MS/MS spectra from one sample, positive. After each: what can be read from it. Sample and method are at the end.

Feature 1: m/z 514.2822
126.0216  100 [C2H8NO3S+] | 147.1174  13 [C11H15+]
157.0997  10 [C12H13+] | 159.1163  22 [C12H15+]
161.1320  15 [C12H17+] | 173.1316  11 [C13H17+]
175.1106  15 [C12H15O+] | 183.1156  10 [C14H15+]
185.1307  11 [C14H17+] | 199.1477  20 [C15H19+]
208.0625  24 [C7H14NO4S+] | 209.1312  17 [C16H17+]
211.1471  10 [C16H19+] | 213.1623  12 [C16H21+]
225.1621  16 [C17H21+] | 227.1422  27 [C16H19O+]
241.1578  12 [C17H21O+] | 253.1571  14 [C18H21O+]
307.2410  11 [C23H31+] | 317.2249  28 [C24H29+]
318.2289  10 | 319.2391  18 [C24H31+]
335.2355  94 [C24H31O+] | 336.2391  24
337.2501  44 [C24H33O+] | 338.2546  10
353.2457  46 [C24H33O2+] | 354.2480  15
355.2619  23 [C24H35O2+] | 460.2496  32 [C26H38NO4S+ (3 H2O lost)]
461.2542  14 | 462.2646  37
478.2608  29 [C26H40NO5S+ (2 H2O lost)] | 479.2637  11
480.2734  19 | 496.2695  12 [C26H42NO6S+ (H2O lost)]
Assignment: Composition C26H44NO7S+; not identified further. Class: Steroids and steroid derivatives. Retention time: 5.2 min.

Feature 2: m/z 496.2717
95.0869  13 | 126.0218  100 [C2H8NO3S+]
135.1171  24 [C10H15+] | 145.1033  15 [C8H17S+]
147.1163  15 [C11H15+] | 155.0854  12
157.1020  23 | 159.1143  28
161.1321  20 [C12H17+] | 173.1352  12 [C10H21S+]
175.1099  18 [C12H15O+] | 187.1436  12
197.1308  15 [C15H17+] | 199.1472  15 [C15H19+]
208.0622  12 [C7H14NO4S+] | 209.1329  14 [C16H17+]
213.1611  35 | 223.1475  13 [C17H19+]
225.1639  12 [C17H21+] | 227.1828  12 [C14H27S+]
234.0802  12 | 241.1585  18 [C17H21O+]
255.1727  14 [C18H23O+] | 288.1250  15 [C13H22NO4S+]
319.2380  14 | 335.2349  46 [C24H31O+]
336.2397  14 | 337.2503  42 [C24H33O+]
353.2482  32 | 354.2499  17
355.2575  24 | 356.2714  17
460.2511  16 | 462.2626  23
478.2618  14 [C26H40NO5S+ (H2O lost)] | 480.2732  17
Assignment: Level 3: related to the [M+H-2H2O]+ ion of taurohyocholic acid, CC(CCC(=O)NCCS(=O)(=O)O)C1CCC2C3C(O)C(O)C4CC(O)CCC4(C)C3CCC12C, with +O (+15.9949 Da). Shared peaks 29, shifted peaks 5. That gives C26H42NO6S+. The scaffold is a hypothesis. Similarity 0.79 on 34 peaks. Retention time: 5.2 min.

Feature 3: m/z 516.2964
119.0845  16 [C9H11+] | 126.0214  100 [C2H8NO3S+]
133.1003  11 [C10H13+] | 147.1167  26 [C11H15+]
159.1154  21 [C12H15+] | 161.1315  24 [C12H17+]
171.1152  14 [C13H15+] | 173.1303  20
175.1099  13 [C12H15O+] | 177.1259  13 [C12H17O+]
189.1243  11 | 199.1487  11 [C15H19+]
208.0633  17 [C7H14NO4S+] | 209.1323  17 [C16H17+]
213.1649  15 [C13H25S+] | 227.1445  10 [C13H23OS+]
227.1795  16 [C17H23+] | 235.1457  11
293.2298  12 | 317.2265  12
319.2405  38 [C24H31+] | 325.2507  11
335.2371  37 | 336.2392  21
337.2519  54 [C24H33O+] | 338.2532  17
353.2469  25 | 354.2558  10
355.2618  24 [C24H35O2+] | 356.2637  12
371.2543  12 | 460.2485  11
462.2624  48 | 464.2814  13
478.2599  14 | 480.2756  23 [C26H42NO5S+ (2 H2O lost)]
Assignment: Level 3: C26H45NO7S | [M+H]+ | taurohyocholic acid or isomer | CC(CCC(=O)NCCS(=O)(=O)O)C1CCC2C3C(O)C(O)C4CC(O)CCC4(C)C3CCC12C. (Lipids and lipid-like molecules / Steroids and steroid derivatives). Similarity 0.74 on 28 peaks. Retention time: 5.4 min.

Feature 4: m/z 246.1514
45.9370  7 | 93.0714  6
98.9884  6 | 105.0770  7
107.0035  6 | 109.1012  6 [C8H13+]
111.8456  7 | 116.0519  23 [C5H10NS+]
118.0480  10 | 120.0117  8 [C3H6NO2S+]
121.1013  7 [C9H13+] | 123.1184  6
124.1112  6 [C8H14N+] | 128.9988  7 [C5H5O2S+]
132.0593  7 | 137.1366  6
142.1581  100 [C9H20N+] | 143.1624  6
144.0575  9 | 148.0647  7
148.0840  6 | 152.1480  9
154.1593  32 [C10H20N+ (C2H4O2S lost)] | 155.0902  8
157.0559  7 | 166.1579  10 [C11H20N+ (CH4O2S lost)]
169.1033  6 [C10H17S+ (C2H7NO2 lost)] | 181.0546  6
183.1207  14 [C11H19S+ (CH5NO2 lost)] | 194.1564  8
200.1466  71 [C11H22NS+ (CH2O2 lost)] | 201.1453  13
202.1460  11 | 224.1160  8
229.1258  34 [C12H21O2S+ (NH3 lost)] | 246.1517  53 [C12H24NO2S+ (precursor)]
Assignment: Ion formula probably C12H24NO2S+. Retention time: 6.0 min.

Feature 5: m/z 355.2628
91.0507  13 | 105.0692  14 [C8H9+]
107.0848  20 [C8H11+] | 109.1006  13 [C8H13+]
119.0872  22 | 120.0872  17
131.0837  23 | 132.0914  14
133.0966  11 | 134.1127  10
135.1168  12 [C10H15+] | 138.1032  12
145.0997  21 [C11H13+] | 147.1171  31 [C11H15+]
159.1153  47 [C12H15+] | 160.1178  14
161.1329  35 [C12H17+] | 165.1271  12 [C11H17O+]
171.1154  12 [C13H15+] | 173.1290  15
175.1497  14 | 181.1232  12
187.1463  17 [C14H19+] | 193.1204  18 [C12H17O2+]
199.1480  19 [C15H19+] | 206.1219  11
213.1642  42 [C16H21+] | 214.1635  11
221.1613  11 | 225.1637  13 [C17H21+]
227.1749  11 | 229.1977  20
254.1999  16 | 255.2088  12 [C19H27+]
353.2276  16 | 355.2613  100 [C24H35O2+ (precursor)]
Assignment: Composition C24H35O2+; not identified further. Possibly formed in the source. Retention time: 6.2 min.

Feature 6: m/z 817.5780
133.1050  3 | 159.1141  7
161.1299  4 | 173.1298  7
189.1639  3 | 203.1412  3
221.1581  4 | 245.1521  9 [C16H21O2+]
255.2076  4 | 271.1685  6 [C18H23O2+]
288.1151  3 | 296.2112  3
304.1002  3 | 319.2381  3
335.2397  4 | 336.2410  3
337.2502  15 [C24H33O+] | 338.2572  7
343.2625  5 [C23H35O2+] | 345.2785  6 [C23H37O2+]
353.2444  18 [C24H33O2+] | 354.2457  10
355.2620  100 [C24H35O2+] | 356.2663  35
357.2629  3 | 371.2585  13 [C24H35O3+]
372.2600  3 | 373.2715  74 [C24H37O3+]
374.2746  16 | 389.2652  10 [C24H37O4+]
390.2659  4 | 391.2823  4 [C24H39O4+]
392.2870  3 | 464.2709  3
538.2512  4 | 556.2580  3
Assignment: Composition C48H81O10+; not identified further. Retention time: 6.3 min.
Structure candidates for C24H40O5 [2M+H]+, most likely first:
Muricholic acid, CC(CCC(=O)O)C1CCC2C3C(O)C(O)C4CC(O)CCC4(C)C3CCC12C: 30%
3beta,5alpha,6beta-Trihydroxycholan-24-oic Acid, CC(CCC(=O)O)C1CCC2C3CC(O)C4(O)CC(O)CCC4(C)C3CCC12C: 4%
1beta,3alpha,7alpha-Trihydroxy-5beta-cholan-24-oic Acid, CC(CCC(=O)O)C1CCC2C3C(O)CC4CC(O)CC(O)C4(C)C3CCC12C: 3%
other: 63%

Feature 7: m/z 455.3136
117.0683  18 | 119.0842  20 [C9H11+]
121.1009  27 [C9H13+] | 133.0991  26
143.0812  22 | 145.1024  66
147.1156  23 [C11H15+] | 149.0941  16
157.0982  40 | 159.0809  16 [C11H11O+]
159.1163  100 [C12H15+] | 160.1160  16
161.1306  26 | 171.1157  17 [C13H15+]
173.0998  16 | 173.1305  47
174.1363  21 | 175.1473  45 [C13H19+]
185.1308  41 [C14H17+] | 187.1472  32 [C14H19+]
189.1271  18 [C13H17O+] | 189.1600  20
197.1293  19 | 199.1490  40 [C15H19+]
201.1628  15 [C15H21+] | 203.1420  19 [C14H19O+]
205.1594  15 [C14H21O+] | 231.1370  18 [C15H19O2+]
243.1380  33 [C16H19O2+] | 257.1565  20
271.1696  15 [C18H23O2+] | 284.1728  15
329.2192  15 | 409.2983  17
409.3115  16 [C28H41O2+ (CH2O2 lost)] | 455.3149  15 [C29H43O4+ (precursor)]
Assignment: Composition C29H43O4+; not identified further. Retention time: 6.7 min.

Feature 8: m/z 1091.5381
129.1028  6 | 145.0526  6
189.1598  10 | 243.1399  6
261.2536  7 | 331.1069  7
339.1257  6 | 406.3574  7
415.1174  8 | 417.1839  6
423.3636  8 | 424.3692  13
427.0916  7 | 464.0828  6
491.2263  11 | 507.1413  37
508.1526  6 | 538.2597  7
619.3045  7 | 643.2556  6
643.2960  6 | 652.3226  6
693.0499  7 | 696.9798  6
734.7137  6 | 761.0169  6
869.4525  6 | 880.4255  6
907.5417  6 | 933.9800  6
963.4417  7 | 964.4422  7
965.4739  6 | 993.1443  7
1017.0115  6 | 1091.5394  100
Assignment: No annotation. Retention time: 7.3 min.

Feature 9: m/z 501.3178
105.0678  26 | 107.0853  26 [C8H11+]
121.1015  26 [C9H13+] | 126.0212  27
135.1178  29 | 147.1158  32 [C11H15+]
149.0968  72 [C10H13O+] | 157.0988  31
159.1163  100 [C12H15+] | 160.1185  24
161.1306  26 | 171.1149  41
173.1318  44 [C13H17+] | 175.1484  98 [C13H19+]
177.1298  31 | 185.1310  63 [C14H17+]
187.1463  42 [C14H19+] | 189.1633  26 [C14H21+]
191.1451  25 | 199.1475  27 [C15H19+]
201.1626  50 [C15H21+] | 203.1414  38 [C14H19O+]
211.1479  27 [C16H19+] | 217.1570  40 [C15H21O+]
229.1572  33 [C16H21O+] | 231.1346  28
233.1558  39 | 245.1501  36
355.2251  29 [C23H31O3+] | 399.2523  26 [C25H35O4+]
419.2932  31 [C29H39O2+ (CH6O4 lost)] | 437.3058  54 [C29H41O3+ (CH2O2 + H2O lost)]
455.3166  30 [C29H43O4+ (CH2O2 lost)] | 456.3258  31
464.2832  38 | 465.2968  46 [C30H41O4+ (2 H2O lost)]
Assignment: Composition C30H45O6+; not identified further. Retention time: 7.4 min.

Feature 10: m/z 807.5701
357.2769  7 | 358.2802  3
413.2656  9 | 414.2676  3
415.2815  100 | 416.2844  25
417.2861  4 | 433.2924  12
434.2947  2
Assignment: Composition C48H80NaO8+; not identified further. Class: Steroids and steroid derivatives. Retention time: 7.9 min.

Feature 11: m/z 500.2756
91.0535  9 [C7H7+] | 93.0666  9
95.0857  13 [C7H11+] | 107.0835  10
117.0686  12 [C9H9+] | 119.0862  16 [C9H11+]
120.0883  10 | 121.1024  22
126.0210  8 | 129.0539  9 [C6H9O3+]
131.0860  40 [C10H11+] | 133.1030  14
135.1153  12 [C10H15+] | 143.0855  14 [C11H11+]
145.0986  9 | 147.1174  14 [C11H15+]
149.0897  7 | 149.1333  9
159.1155  22 [C12H15+] | 175.1473  11 [C13H19+]
184.1275  11 | 185.1328  9 [C14H17+]
187.1436  9 | 197.1182  9
199.1440  9 | 201.1631  26 [C15H21+]
328.2575  10 | 329.2673  9 [C19H37O4+]
357.2770  8 [C24H37O2+] | 359.2558  100 [C23H35O3+]
360.2610  25 | 361.2587  12
397.2627  8 | 415.2700  9
449.2585  10 | 464.2914  11
Assignment: Level 3: LPE 20:5 | C25H42NO7P | [M+H]+. Retention time: 8.0 min.

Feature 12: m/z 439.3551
95.0850  21 [C7H11+] | 107.0836  22
109.1020  23 | 119.0857  34 [C9H11+]
121.1013  23 [C9H13+] | 123.1187  24
133.1001  47 [C10H13+] | 135.1147  54
144.1016  28 | 147.1170  31 [C11H15+]
149.1312  83 [C11H17+] | 152.9856  20
156.9797  23 | 159.1110  20
161.1311  35 [C12H17+] | 163.1465  65 [C12H19+]
165.1348  19 | 175.1445  35
177.1659  25 | 189.1627  63 [C14H21+]
191.1776  51 [C14H23+] | 193.1929  25
201.1646  79 [C15H21+] | 202.1657  22
203.1785  100 [C15H23+] | 204.1814  21
205.1936  60 [C15H25+] | 213.1597  24
216.9977  25 | 217.1948  26 [C16H25+]
235.1673  24 [C15H23O2+] | 243.2101  26 [C18H27+]
247.1669  20 [C16H23O2+] | 299.2576  42
393.3537  38 | 437.1922  42
Assignment: Composition C30H47O2+; not identified further. Class: Prenol lipids. Retention time: 8.1 min.

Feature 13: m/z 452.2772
95.0841  16 [C7H11+] | 104.1060  39 [C5H14NO+]
107.0926  4 | 109.0988  4
111.1160  4 | 121.0991  6
123.1143  6 | 125.0000  18 [C2H6O4P+]
135.1219  9 | 147.1145  6
153.0191  4 | 155.0101  8 [C3H8O5P+]
163.1434  7 | 166.0622  25 [C5H13NO3P+]
180.1453  4 | 181.0273  14
184.0712  45 | 185.0763  5
195.0171  4 | 215.1795  4
216.0658  4 | 219.2088  9 [C16H27+]
221.0341  4 [C11H10O3P+] | 237.2162  8
240.0979  8 [C8H19NO5P+] | 252.9536  4
264.2666  4 [C18H34N+] | 280.2621  19 [C18H34NO+]
281.2613  5 | 311.2569  100 [C19H35O3+]
312.2596  25 | 313.2767  5
351.1529  6 [C15H28O7P+] | 357.2921  4
404.2973  4 | 415.2690  5
Assignment: Composition C21H43NO7P+; not identified further. Class: Glycerophospholipids. Retention time: 8.1 min.

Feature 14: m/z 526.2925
91.0549  5 [C7H7+] | 93.0698  3
95.0856  4 | 105.0700  8 [C8H9+]
107.0858  5 [C8H11+] | 109.1024  2
117.0700  3 | 119.0854  8 [C9H11+]
121.1011  4 | 129.0703  5 [C10H9+]
131.0854  10 [C10H11+] | 133.1005  5 [C10H13+]
141.0701  2 | 143.0845  3
145.1006  8 [C11H13+] | 147.1154  4 [C11H15+]
149.0972  2 | 157.0993  4
159.1171  7 [C12H15+] | 161.1326  3
164.0066  3 | 169.1008  3
171.1174  3 | 173.1319  5 [C13H17+]
184.0708  3 | 185.1318  2
354.2767  5 | 361.2728  2
385.2729  100 [C25H37O3+] | 386.2774  28
387.2790  5 | 481.2289  2
Assignment: LPE 22:6, C27H44NO7P, [M+H]+; lysophosphatidylethanolamine by its class-specific fragments. Retention time: 8.4 min.

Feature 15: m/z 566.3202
104.1074  19 [C5H14NO+] | 105.1107  2
124.9993  8 | 146.9807  8 [C2H5NaO4P+]
166.0600  3 | 184.0727  100
185.0761  3 | 258.1054  4
383.2583  3 | 385.2707  3
507.2478  24 [C25H41NaO7P+ (C3H9N lost)] | 508.2531  8
550.3308  6 | 566.3210  4 [C28H50NNaO7P+ (precursor)]
Assignment: Composition C28H50NNaO7P+; not identified further. Class: Glycerophospholipids. Retention time: 8.5 min.

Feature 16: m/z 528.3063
91.0545  5 [C7H7+] | 95.0864  7 [C7H11+]
104.1064  8 [C5H14NO+] | 105.0692  11 [C8H9+]
107.0854  8 [C8H11+] | 109.0997  4
117.0690  3 | 119.0860  8 [C9H11+]
121.0996  4 | 129.0727  4
131.0844  6 [C10H11+] | 133.1008  10 [C10H13+]
135.1163  9 [C10H15+] | 145.1009  5 [C11H13+]
146.9790  3 | 147.1151  6 [C11H15+]
159.1164  4 | 161.1308  4
163.1522  3 | 171.1140  7
173.1313  4 [C13H17+] | 184.0715  12
185.1327  4 [C14H17+] | 201.1588  4
211.1425  4 | 337.2681  3
354.2783  8 [C24H36NO+] | 355.2772  4
356.2937  7 [C24H38NO+] | 385.2714  24
386.2762  12 | 387.2875  100 [C25H39O3+]
388.2910  29 | 389.2943  8
469.2687  4 [C25H42O6P+ (C2H5NO lost)] | 471.2459  6 [C24H40O7P+ (C3H7N lost)]
Assignment: Composition C27H47NO7P+; not identified further. Class: Glycerophospholipids. Retention time: 8.6 min.

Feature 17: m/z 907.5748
155.0074  2 | 216.0615  4 [C5H15NO6P+]
282.2796  5 [C18H36NO+] | 313.2726  81 [C19H37O3+]
314.2753  20 | 315.2780  2
393.2392  8 | 436.2804  27
437.2844  6 | 454.2920  100
455.2955  23 | 456.2977  5
Assignment: Composition C42H89N2O14P2+; not identified further. Class: Glycerophospholipids. Retention time: 8.6 min.

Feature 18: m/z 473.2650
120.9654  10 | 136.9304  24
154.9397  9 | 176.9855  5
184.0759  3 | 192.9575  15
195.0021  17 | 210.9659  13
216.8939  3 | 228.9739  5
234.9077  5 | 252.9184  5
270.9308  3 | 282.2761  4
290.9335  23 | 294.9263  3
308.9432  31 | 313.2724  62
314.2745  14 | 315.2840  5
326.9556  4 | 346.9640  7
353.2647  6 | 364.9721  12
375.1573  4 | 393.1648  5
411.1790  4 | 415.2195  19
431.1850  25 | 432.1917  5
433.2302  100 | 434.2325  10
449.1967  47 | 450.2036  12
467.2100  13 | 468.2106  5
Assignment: Unknown. Retention time: 8.6 min.

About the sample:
MS platform: maXis
Preparation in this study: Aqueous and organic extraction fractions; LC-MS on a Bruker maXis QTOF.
Run type: pooled QC
Study: Mouse dataset
Accession: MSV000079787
